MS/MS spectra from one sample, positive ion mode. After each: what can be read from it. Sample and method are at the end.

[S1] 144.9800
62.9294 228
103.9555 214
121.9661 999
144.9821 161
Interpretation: No confident match or formula. tR 9.4 min.

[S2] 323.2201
55.0547 201 C4H7+
57.0704 919 C4H9+
67.0546 515 C5H7+
69.0702 999 C5H9+
71.0858 745 C5H11+
81.0699 951 C6H9+
83.0859 781 C6H11+
85.1014 551 C6H13+
93.0699 222 C7H9+
95.0854 943 C7H11+
97.0646 188 C6H9O+
97.1013 626 C7H13+
107.0857 526 C8H11+
109.1012 790 C8H13+
111.0807 203 C7H11O+
121.1011 654 C9H13+
123.1168 216 C9H15+
125.0209 525 C4H6NaO3+
125.0965 381 C8H13O+
133.1015 222 C10H13+
135.1167 827 C10H15+
139.0364 726 C5H8NaO3+
149.1326 669 C11H17+
163.1484 427 C12H19+
247.2419 781
265.2525 611
273.1833 187
304.2274 411
Interpretation: Likely formula C17H32O4 ([M+Na]+, ion C17H32NaO4+). Estimated probability 0.93. tR 6.9 min.

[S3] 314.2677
55.0545 52 C4H7+
55.9897 58
57.0704 152 C4H9+
67.0544 88 C5H7+
69.0703 253 C5H9+
71.0858 428 C5H11+
81.0700 323 C6H9+
83.0855 95 C6H11+
84.9597 111
85.1011 279 C6H13+
93.0700 126 C7H9+
95.0492 109 C6H7O+
95.0856 669 C7H11+
97.1011 156 C7H13+
99.0442 82 C5H7O2+
107.0856 144 C8H11+
109.1007 102 C8H13+
121.1008 100 C9H13+
135.0806 87 C9H11O+
155.0710 161 C8H11O3+
155.1435 111 C10H19O+
169.1590 138 C11H21O+
243.2103 75 C18H27+
261.2197 149
279.2317 999 C18H31O2+
295.2283 85
297.2415 349 C18H33O3+
Interpretation: Likely formula C18H32O3 ([M+NH4]+, ion C18H36NO3+). Estimated probability 0.94. tR 7.1 min.

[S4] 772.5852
59.0496 156 C3H7O+
86.0965 112 C5H12N+
117.0910 52 C6H13O2+
184.0733 999 C5H15NO4P+
Interpretation: Composition C43H83NO8P+; not identified further. Likely class: Glycerophospholipids. Estimated probability 1.00. tR 8.9 min.

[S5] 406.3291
89.0597 140
360.3237 999 C22H43NNaO+
361.3298 111
406.3294 949 C23H45NNaO3+ precursor
Interpretation: Composition C23H45NNaO3+; not identified further. This ion alone may not settle the call. Estimated probability 0.94. tR 8.3 min.

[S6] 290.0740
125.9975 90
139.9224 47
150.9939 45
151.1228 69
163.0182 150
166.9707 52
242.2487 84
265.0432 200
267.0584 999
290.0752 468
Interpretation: No annotation. tR 8.0 min.

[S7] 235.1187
59.0608 93 C2H7N2+
73.0286 999 C3H5O2+
109.0760 74 C6H9N2+
124.0868 221 C6H10N3+
125.0821 81 C5H9N4+
134.0713 77 C7H8N3+
135.0917 79 C8H11N2+
136.0871 83 C7H10N3+
148.0870 105 C8H10N3+
150.0660 73 C7H8N3O+
151.0867 76 C8H11N2O+
151.0981 142 C7H11N4+
152.0821 72 C7H10N3O+
175.0857 88 C10H11N2O+
175.0985 82 C9H11N4+
176.0815 277 C9H10N3O+
176.1184 93 C10H14N3+
177.0776 78 C8H9N4O+
188.0919 339
189.8811 353
192.1130 96 C10H14N3O+
193.1085 301 C9H13N4O+
194.0921 71 C9H12N3O2+
207.1244 80 C10H15N4O+
212.8970 305
213.0112 220
217.1082 75 C11H13N4O+
235.1201 311 C11H15N4O2+ precursor
Interpretation: Composition C11H15N4O2+; not identified further. This ion alone may not settle the call. Estimated probability 0.93. tR 11.8 min.

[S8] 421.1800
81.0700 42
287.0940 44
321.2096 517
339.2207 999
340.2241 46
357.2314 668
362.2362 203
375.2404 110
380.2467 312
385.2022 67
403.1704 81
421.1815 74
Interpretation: Unknown. tR 6.9 min.

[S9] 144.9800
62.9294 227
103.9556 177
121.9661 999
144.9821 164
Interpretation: Not annotated. tR 7.4 min.

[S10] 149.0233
64.9277 34
65.0390 46 C5H5+
86.0067 16
86.0257 22
93.0335 20 C6H5O+
93.0699 24
107.0601 15
107.0853 26
109.0761 18
121.0284 260 C7H5O2+
121.1013 19
123.9643 97
124.9681 79
146.9801 21
149.0234 999 C8H5O3+ precursor
Interpretation: Composition C8H5O3+; not identified further. Estimated probability 0.94. tR 6.7 min.

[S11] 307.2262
57.0704 53 C4H9+
69.0703 44 C5H9+
81.0702 232 C6H9+
83.0855 53 C6H11+
93.0700 48 C7H9+
95.0856 48 C7H11+
107.0859 52 C8H11+
109.1012 70 C8H13+
119.0855 79 C9H11+
131.0852 81 C10H11+
135.1168 56 C10H15+
145.1007 55 C11H13+
147.1173 51 C11H15+
159.1172 191 C12H15+
163.1122 44 C11H15O+
173.1323 475 C13H17+
177.1272 136 C12H17O+
187.1487 123 C14H19+
189.1274 121 C13H17O+
191.1428 75 C13H19O+
220.9075 45
229.1946 347 C17H25+
239.1797 147 C18H23+
247.2055 231 C17H27O+
257.1898 471 C18H25O+
275.2001 999 C18H27O2+
276.2036 48
307.2245 149 C19H31O3+ precursor
Interpretation: Composition C19H31O3+; not identified further. Estimated probability 1.00. tR 7.3 min.

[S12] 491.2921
57.0704 999 C4H9+
80.9481 86
81.9040 54
121.0648 71 C8H9O+
121.0743 52
149.0954 377 C10H13O+
165.1347 52
248.2251 64
267.0423 242 C12H12O5P+
271.1097 77 C13H20O4P+
323.1046 316 C16H20O5P+
379.1683 461 C20H28O5P+
435.2292 537 C24H36O5P+
459.0957 54
Interpretation: Likely formula C28H43O5P ([M+H]+, ion C28H44O5P+). Estimated probability 0.97. tR 8.3 min.

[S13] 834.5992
59.0496 181 C3H7O+
86.0966 128 C5H12N+
124.9998 88 C2H6O4P+
184.0733 999 C5H15NO4P+
Interpretation: [M+H]+ of PC 40:6, C48H84NO8P (rule-based lipid annotation). tR 9.4 min.

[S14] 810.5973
59.0496 114 C3H7O+
86.0965 123 C5H12N+
124.9995 45 C2H6O4P+
184.0732 999 C5H15NO4P+
Interpretation: [M+H]+ of PC 38:4, C46H84NO8P (rule-based lipid annotation). Sum composition; the individual chains are not resolved. tR 9.1 min.

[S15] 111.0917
69.0451 48 C3H5N2+
70.0403 19
70.0654 175 C4H8N+
71.0606 14 C3H7N2+
77.9989 8
83.0605 16 C4H7N2+
87.0041 31
88.0042 13
93.0447 21
111.0916 999 C6H11N2+ precursor
Interpretation: Composition C6H11N2+; not identified further. Estimated probability 1.00. tR 11.8 min.

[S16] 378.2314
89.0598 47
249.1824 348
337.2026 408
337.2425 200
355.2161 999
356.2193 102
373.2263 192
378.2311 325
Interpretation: No annotation. tR 7.1 min.

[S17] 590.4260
57.0703 255 C4H9+
59.0496 61 C3H7O+
71.0858 407 C5H11+
85.1014 300 C6H13+
87.0442 178 C4H7O2+
89.0598 999
121.0647 311 C8H9O+
131.0704 49 C6H11O3+
133.0859 847
147.0805 137 C10H11O+
165.0910 203 C10H13O2+
177.1123 155
209.1178 48 C12H17O3+
247.2046 198 C17H27O+
291.2320 381 C19H31O2+
Interpretation: Likely formula C31H56O9 ([M+NH4]+, ion C31H60NO9+). Likely class: Phenol ethers. Estimated probability 0.98. tR 6.9 min.
Chance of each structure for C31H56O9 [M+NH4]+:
0.42 CCCCCCCCCc1ccc(OCCOCCOCCOCCOCCOCCOCCOCCO)cc1
0.07 CCCCCCC(C)(C)c1ccc(OCCOCCOCCOCCOCCOCCOCCOCCO)cc1
0.03 CCC(C)CCC(CC)c1ccc(OCCOCCOCCOCCOCCOCCOCCOCCO)cc1
0.48 other

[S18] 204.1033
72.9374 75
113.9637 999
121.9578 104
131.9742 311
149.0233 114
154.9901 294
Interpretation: Not annotated. tR 6.8 min.

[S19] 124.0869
83.0605 51 C4H7N2+
84.0445 48
84.0556 11 C3H6N3+
107.0603 26 C6H7N2+
124.0869 999 C6H10N3+ precursor
Interpretation: Composition C6H10N3+; not identified further. Likely class: Diazines. Estimated probability 1.00. tR 9.3 min.

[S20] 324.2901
55.0547 345 C4H7+
57.0704 779 C4H9+
67.0546 303 C5H7+
69.0703 796 C5H9+
71.0859 741 C5H11+
81.0700 871 C6H9+
83.0857 749 C6H11+
85.1012 443 C6H13+
93.0698 310 C7H9+
95.0855 999 C7H11+
97.0649 400 C6H9O+
97.1013 569 C7H13+
107.0853 457 C8H11+
109.1012 684 C8H13+
111.1168 316 C8H15+
121.1012 561 C9H13+
123.1167 315 C9H15+
125.0964 356 C8H13O+
135.1166 522 C10H15+
149.1320 419 C11H17+
153.1272 274 C10H17O+
163.1478 271 C12H19+
167.1432 228 C11H19O+
177.1644 231 C13H21+
247.2420 838 C18H31+
265.2523 631 C18H33O+
293.2121 295
307.2615 421
Interpretation: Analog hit: FA 18:1 amide | [M+H]+ | delta +42.0106 | +C2H2O. Ion C20H38NO2+, neutral C20H37NO2. Probably an acetyl group added; the site is not known. The formula is firmer than the structure. tR 6.9 min.

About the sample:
MS platform: Q Exactive
Method: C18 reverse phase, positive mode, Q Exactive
Run type: blank
Dataset: ONR Primary - plasma
Repository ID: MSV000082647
